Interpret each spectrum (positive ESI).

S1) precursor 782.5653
[86.097, 19]
[146.981, 179] "C2H5NaO4P+"
[184.072, 999]
[185.076, 17]
[577.519, 36]
[599.501, 83]
[600.505, 35]
[723.493, 84] "C39H73NaO8P+ (loss of C3H9N)"
[724.498, 37]
[782.566, 177] "C42H82NNaO8P+ precursor"
Best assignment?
Composition C42H82NNaO8P+; not identified further. Likely class: Glycerophospholipids. RT 520 s.

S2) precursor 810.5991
[86.097, 39]
[146.981, 275]
[184.072, 999] "C5H15NO4P+"
[185.076, 45]
[625.518, 47]
[627.531, 75] "C41H71O4+"
[749.508, 40]
[751.526, 64] "C43H76O8P+ (loss of C3H9N)"
[808.582, 97]
[810.599, 200] "C46H85NO8P+ precursor"
Which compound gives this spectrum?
C46H85NO8P+; most likely C46H84NO8P as [M+H]+. No structure assigned. Likely class: Glycerophospholipids. RT 531 s.

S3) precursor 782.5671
[86.097, 74] "C5H12N+"
[146.981, 664] "C2H5NaO4P+"
[184.072, 999]
[577.520, 153]
[578.524, 66]
[599.500, 302]
[600.504, 113]
[723.493, 324] "C39H73NaO8P+ (loss of C3H9N)"
[724.496, 152]
[782.566, 657] "C42H82NNaO8P+ precursor"
What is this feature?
Composition C42H82NNaO8P+; not identified further. Likely class: Glycerophospholipids. RT 533 s.

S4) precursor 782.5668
[86.097, 105] "C5H12N+"
[146.982, 999] "C2H5NaO4P+"
[184.072, 753]
[577.519, 221]
[578.523, 87]
[599.501, 408]
[600.504, 155]
[723.494, 422] "C39H73NaO8P+ (loss of C3H9N)"
[724.496, 166]
[782.566, 848] "C42H82NNaO8P+ precursor"
Identity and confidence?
Lipid PC 34:1 (C42H82NO8P, [M+Na]+); chains and positions are not fixed. RT 535 s.

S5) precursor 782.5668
[86.097, 109] "C5H12N+"
[146.982, 999] "C2H5NaO4P+"
[184.072, 881]
[577.519, 238] "C37H69O4+"
[578.522, 93]
[599.501, 423]
[600.505, 167]
[723.492, 433] "C39H73NaO8P+ (loss of C3H9N)"
[724.497, 194]
[782.567, 872] "C42H82NNaO8P+ precursor"
Identity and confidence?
C42H82NNaO8P+; most likely C42H82NO8P as [M+Na]+. No structure assigned. Likely class: Glycerophospholipids. RT 536 s.

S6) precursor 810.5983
[86.097, 68] "C5H12N+"
[146.981, 517] "C2H5NaO4P+"
[184.073, 999]
[625.516, 96]
[627.532, 154]
[749.510, 80]
[751.526, 148] "C41H77NaO8P+ (loss of C3H9N)"
[752.529, 77]
[808.582, 185]
[810.599, 407] "C44H86NNaO8P+ precursor"
What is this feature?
Composition C44H86NNaO8P+; not identified further. Likely class: Glycerophospholipids. RT 549 s.

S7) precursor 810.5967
[146.981, 585] "C2H5NaO4P+"
[184.072, 999]
[605.550, 78]
[625.515, 106]
[627.531, 162]
[749.507, 87]
[751.523, 174] "C41H77NaO8P+ (loss of C3H9N)"
[752.526, 87]
[808.582, 170]
[810.596, 425] "C44H86NNaO8P+ precursor"
Annotation?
Composition C44H86NNaO8P+; not identified further. Likely class: Glycerophospholipids. RT 551 s.

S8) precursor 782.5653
[86.097, 25]
[146.981, 236] "C2H5NaO4P+"
[184.072, 999]
[577.518, 46]
[578.520, 25]
[599.499, 126]
[600.505, 48]
[723.493, 121] "C39H73NaO8P+ (loss of C3H9N)"
[724.494, 58]
[782.565, 250] "C42H82NNaO8P+ precursor"
What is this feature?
Composition C42H82NNaO8P+; not identified further. Likely class: Glycerophospholipids. RT 553 s.

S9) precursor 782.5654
[86.096, 26]
[146.981, 224] "C2H5NaO4P+"
[184.072, 999]
[577.518, 54]
[578.522, 20]
[599.500, 98]
[600.503, 49]
[723.493, 113] "C39H73NaO8P+ (loss of C3H9N)"
[724.496, 44]
[782.565, 235] "C42H82NNaO8P+ precursor"
Best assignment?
Composition C42H82NNaO8P+; not identified further. Likely class: Glycerophospholipids. RT 555 s.

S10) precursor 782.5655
[86.096, 34]
[146.981, 254] "C2H5NaO4P+"
[184.072, 999]
[577.519, 65]
[578.522, 28]
[599.499, 125]
[600.502, 44]
[723.491, 137] "C39H73NaO8P+ (loss of C3H9N)"
[724.495, 59]
[782.563, 255] "C42H82NNaO8P+ precursor"
Annotation?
Composition C42H82NNaO8P+; not identified further. Likely class: Glycerophospholipids. RT 557 s.

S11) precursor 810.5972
[86.097, 110] "C5H12N+"
[146.981, 606] "C2H5NaO4P+"
[184.072, 999]
[605.548, 101]
[625.517, 137]
[627.530, 203]
[749.510, 128]
[751.524, 283] "C41H77NaO8P+ (loss of C3H9N)"
[808.582, 212]
[810.597, 673] "C44H86NNaO8P+ precursor"
What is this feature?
Composition C44H86NNaO8P+; not identified further. Likely class: Glycerophospholipids. RT 568 s.

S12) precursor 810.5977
[146.981, 968] "C2H5NaO4P+"
[184.072, 999]
[625.515, 131]
[627.531, 241]
[628.538, 123]
[749.512, 120]
[751.524, 313] "C41H77NaO8P+ (loss of C3H9N)"
[752.529, 145]
[808.583, 228]
[810.598, 748] "C44H86NNaO8P+ precursor"
What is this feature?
Composition C44H86NNaO8P+; not identified further. Likely class: Glycerophospholipids. RT 569 s.

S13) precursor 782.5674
[86.097, 34]
[146.981, 353] "C2H5NaO4P+"
[184.072, 999]
[185.076, 26]
[577.519, 88] "C37H69O4+"
[599.501, 144]
[600.503, 62]
[723.494, 156] "C39H73NaO8P+ (loss of C3H9N)"
[724.496, 68]
[782.566, 356] "C42H82NNaO8P+ precursor"
What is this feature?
Composition C42H82NNaO8P+; not identified further. Likely class: Glycerophospholipids. RT 571 s.

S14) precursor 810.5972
[146.981, 812] "C2H5NaO4P+"
[184.072, 999]
[605.550, 138]
[625.517, 150]
[627.533, 261]
[749.510, 146]
[751.525, 306] "C41H77NaO8P+ (loss of C3H9N)"
[752.532, 147]
[808.585, 253]
[810.596, 617] "C44H86NNaO8P+ precursor"
Which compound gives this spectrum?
Composition C44H86NNaO8P+; not identified further. Likely class: Glycerophospholipids. RT 571 s.

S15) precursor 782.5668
[86.097, 46] "C5H12N+"
[146.981, 354] "C2H5NaO4P+"
[184.072, 999]
[577.521, 89]
[578.523, 31]
[599.501, 157]
[600.504, 51]
[723.494, 181] "C39H73NaO8P+ (loss of C3H9N)"
[724.497, 62]
[782.567, 306] "C42H82NNaO8P+ precursor"
Best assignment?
Composition C42H82NNaO8P+; not identified further. Likely class: Glycerophospholipids. RT 573 s.

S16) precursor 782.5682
[86.097, 35]
[146.981, 307] "C2H5NaO4P+"
[184.072, 999]
[577.519, 79] "C37H69O4+"
[578.524, 28]
[599.501, 152]
[600.504, 66]
[723.494, 157] "C39H73NaO8P+ (loss of C3H9N)"
[724.498, 84]
[782.568, 369] "C42H82NNaO8P+ precursor"
Best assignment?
Composition C42H82NNaO8P+; not identified further. Likely class: Glycerophospholipids. RT 574 s.

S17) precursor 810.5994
[146.981, 472] "C2H5NaO4P+"
[184.072, 999]
[625.517, 109]
[627.534, 155]
[628.536, 76]
[749.509, 89]
[751.523, 215] "C41H77NaO8P+ (loss of C3H9N)"
[752.531, 104]
[808.584, 190]
[810.598, 506] "C44H86NNaO8P+ precursor"
Best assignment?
Composition C44H86NNaO8P+; not identified further. RT 586 s.

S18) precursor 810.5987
[146.982, 460] "C2H5NaO4P+"
[184.072, 999]
[605.552, 77]
[625.519, 59] "C41H69O4+"
[627.531, 147]
[628.531, 62]
[749.512, 89]
[751.525, 177] "C41H77NaO8P+ (loss of C3H9N)"
[808.585, 158]
[810.599, 556] "C44H86NNaO8P+ precursor"
Annotation?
Composition C44H86NNaO8P+; not identified further. Likely class: Glycerophospholipids. RT 587 s.

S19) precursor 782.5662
[86.097, 52] "C5H12N+"
[146.981, 533] "C2H5NaO4P+"
[184.072, 999]
[577.520, 112] "C37H69O4+"
[578.521, 36]
[599.499, 286]
[600.505, 83]
[723.492, 295] "C39H73NaO8P+ (loss of C3H9N)"
[724.498, 122]
[782.565, 485] "C42H82NNaO8P+ precursor"
Which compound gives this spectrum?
Composition C42H82NNaO8P+; not identified further. Likely class: Glycerophospholipids. RT 589 s.

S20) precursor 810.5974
[146.981, 509] "C2H5NaO4P+"
[184.072, 999]
[185.077, 79]
[625.518, 85]
[627.533, 155]
[749.508, 92]
[751.525, 164] "C41H77NaO8P+ (loss of C3H9N)"
[752.526, 78]
[808.582, 154]
[810.598, 430] "C44H86NNaO8P+ precursor"
What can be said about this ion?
Composition C44H86NNaO8P+; not identified further. Likely class: Glycerophospholipids. RT 590 s.

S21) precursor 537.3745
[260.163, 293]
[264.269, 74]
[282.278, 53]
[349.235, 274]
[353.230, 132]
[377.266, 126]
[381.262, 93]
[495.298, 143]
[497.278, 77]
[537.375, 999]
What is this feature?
No annotation. RT 591 s.

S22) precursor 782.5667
[86.097, 63] "C5H12N+"
[146.981, 631] "C2H5NaO4P+"
[184.072, 999]
[577.516, 149]
[578.520, 60]
[599.500, 303]
[600.504, 108]
[723.491, 326] "C39H73NaO8P+ (loss of C3H9N)"
[724.499, 115]
[782.566, 700] "C42H82NNaO8P+ precursor"
Which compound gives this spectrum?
Composition C42H82NNaO8P+; not identified further. Likely class: Glycerophospholipids. RT 591 s.

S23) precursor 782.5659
[86.097, 82] "C5H12N+"
[146.981, 650] "C2H5NaO4P+"
[184.072, 999]
[577.519, 216]
[578.522, 84]
[599.500, 341]
[600.503, 118]
[723.492, 361] "C39H73NaO8P+ (loss of C3H9N)"
[724.496, 178]
[782.566, 807] "C42H82NNaO8P+ precursor"
Identity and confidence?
Composition C42H82NNaO8P+; not identified further. Likely class: Glycerophospholipids. RT 592 s.

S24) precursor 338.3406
[69.070, 567] "C5H9+"
[83.086, 704] "C6H11+"
[95.086, 622] "C7H11+"
[97.101, 999] "C7H13+"
[100.076, 540] "C5H10NO+"
[114.091, 558] "C6H12NO+"
[121.100, 653] "C9H13+"
[135.117, 918] "C10H15+"
[149.132, 657] "C11H17+"
[338.341, 832] "C22H44NO+ precursor"
Identity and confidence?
Composition C22H44NO+; not identified further. Likely class: Fatty Acyls. RT 597 s.

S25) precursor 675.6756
[97.101, 58] "C7H13+"
[149.132, 44] "C11H17+"
[212.199, 47] "C13H26NO+"
[258.169, 113]
[286.167, 66]
[303.305, 88] "C22H39+"
[321.313, 203] "C22H41O+"
[322.319, 56]
[338.340, 999] "C22H44NO+"
[339.345, 211]
Which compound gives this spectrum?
Composition C44H87N2O2+; not identified further. Likely class: Fatty Acyls. RT 598 s.

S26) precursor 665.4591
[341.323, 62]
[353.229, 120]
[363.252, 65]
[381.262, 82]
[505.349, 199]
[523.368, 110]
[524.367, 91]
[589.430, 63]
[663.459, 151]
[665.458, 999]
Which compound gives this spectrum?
No confident match or formula. RT 612 s.

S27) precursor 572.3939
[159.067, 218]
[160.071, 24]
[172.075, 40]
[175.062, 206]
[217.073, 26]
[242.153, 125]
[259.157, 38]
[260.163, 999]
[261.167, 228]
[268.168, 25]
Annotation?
No annotation. RT 614 s.

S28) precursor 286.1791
[146.060, 202] "C9H8NO+"
[174.055, 156] "C10H8NO2+"
[175.062, 671] "C10H9NO2+•"
[176.071, 70]
[186.055, 546] "C11H8NO2+"
[187.061, 81]
[188.070, 246] "C11H10NO2+ (loss of C7H14)"
[189.076, 76]
[202.088, 66]
[286.179, 999] "C18H24NO2+ precursor"
Which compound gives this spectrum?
Composition C18H24NO2+; not identified further. RT 616 s.

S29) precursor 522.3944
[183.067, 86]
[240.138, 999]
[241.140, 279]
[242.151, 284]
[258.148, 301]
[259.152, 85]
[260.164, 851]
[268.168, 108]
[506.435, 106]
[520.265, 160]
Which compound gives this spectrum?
Unassigned. RT 622 s.

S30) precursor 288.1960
[130.065, 31] "C9H8N+"
[146.070, 47]
[147.067, 51] "C9H9NO+•"
[175.063, 296] "C10H9NO2+•"
[176.066, 80]
[188.069, 69]
[189.084, 33]
[229.109, 30]
[286.179, 47]
[288.195, 999] "C18H26NO2+ precursor"
Best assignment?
Composition C18H26NO2+; not identified further. Likely class: Quinolines and derivatives. RT 628 s.

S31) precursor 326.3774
[123.041, 81]
[133.155, 27]
[137.060, 26]
[183.118, 23]
[184.202, 54]
[186.057, 25]
[186.221, 267] "C12H28N+"
[237.108, 30]
[255.125, 43]
[326.376, 999] "C22H48N+ precursor"
Best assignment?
Didecyl-dimethylammonium, CCCCCCCCCC[N+](C)(C)CCCCCCCCCC or a close isomer (C22H48N, [M]+). Likely class: Organonitrogen compounds. RT 670 s.
Ranked candidates for C22H48N [M]+: Didecyl-dimethylammonium, CCCCCCCCCC[N+](C)(C)CCCCCCCCCC 0.90; not listed 0.10

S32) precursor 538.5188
[252.268, 132] "C17H34N+"
[256.263, 30]
[260.164, 117]
[261.163, 21]
[264.268, 999] "C18H34N+"
[265.272, 226]
[266.275, 19]
[282.279, 167] "C18H36NO+"
[283.282, 33]
[520.511, 57]
Which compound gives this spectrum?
[M+H]+ of Cer 18:1;O2/16:0, C34H67NO3 (rule-based lipid annotation). RT 724 s.

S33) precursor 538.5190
[252.268, 103] "C17H34N+"
[253.271, 17]
[256.262, 26]
[260.165, 34]
[264.267, 999] "C18H34N+"
[265.271, 167]
[282.278, 167] "C18H36NO+"
[283.284, 27]
[520.509, 35]
[521.512, 23]
What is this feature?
Cer 18:1;O2/16:0, C34H67NO3, [M+H]+; ceramide by its class-specific fragments. RT 727 s.

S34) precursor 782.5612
[86.096, 111] "C5H12N+"
[146.981, 999] "C2H5NaO4P+"
[184.073, 65]
[577.516, 256]
[578.520, 84]
[599.497, 407]
[600.499, 161]
[723.490, 557] "C39H73NaO8P+ (loss of C3H9N)"
[724.492, 225]
[782.562, 994] "C42H82NNaO8P+ precursor"
Which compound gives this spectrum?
C42H82NNaO8P+; most likely C42H82NO8P as [M+Na]+. No structure assigned. Likely class: Glycerophospholipids. RT 756 s.

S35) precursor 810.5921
[86.096, 156] "C5H12N+"
[146.981, 999] "C2H5NaO4P+"
[605.547, 161]
[625.512, 169]
[627.528, 270]
[628.532, 163]
[749.504, 206]
[751.521, 409] "C41H77NaO8P+ (loss of C3H9N)"
[808.576, 374]
[810.592, 788] "C44H86NNaO8P+ precursor"
What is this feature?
Formula only (level 4): C44H86NO8P, [M+Na]+. RT 758 s.

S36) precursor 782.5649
[86.097, 61] "C5H12N+"
[146.981, 999] "C2H5NaO4P+"
[184.072, 146]
[577.518, 211]
[578.520, 81]
[599.499, 495]
[600.504, 180]
[723.492, 556] "C39H73NaO8P+ (loss of C3H9N)"
[724.495, 215]
[782.565, 852] "C42H82NNaO8P+ precursor"
Annotation?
C42H82NNaO8P+; most likely C42H82NO8P as [M+Na]+. No structure assigned. Likely class: Glycerophospholipids. RT 760 s.

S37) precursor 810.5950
[146.981, 999] "C2H5NaO4P+"
[184.072, 285]
[625.516, 145]
[627.530, 311]
[628.533, 131]
[749.509, 162]
[751.523, 300] "C41H77NaO8P+ (loss of C3H9N)"
[752.527, 135]
[808.581, 303]
[810.594, 668] "C44H86NNaO8P+ precursor"
What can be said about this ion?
Composition C44H86NNaO8P+; not identified further. RT 767 s.

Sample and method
Sample origin: Pseudomonas aeruginosa
MS platform: impact
Strain: PAO1
Setting: static 24-well plate, 37 C
Medium: Soothill artificial sputum medium
Porcine gastric mucin % w/v: 0.5
Time: 72 h
Title: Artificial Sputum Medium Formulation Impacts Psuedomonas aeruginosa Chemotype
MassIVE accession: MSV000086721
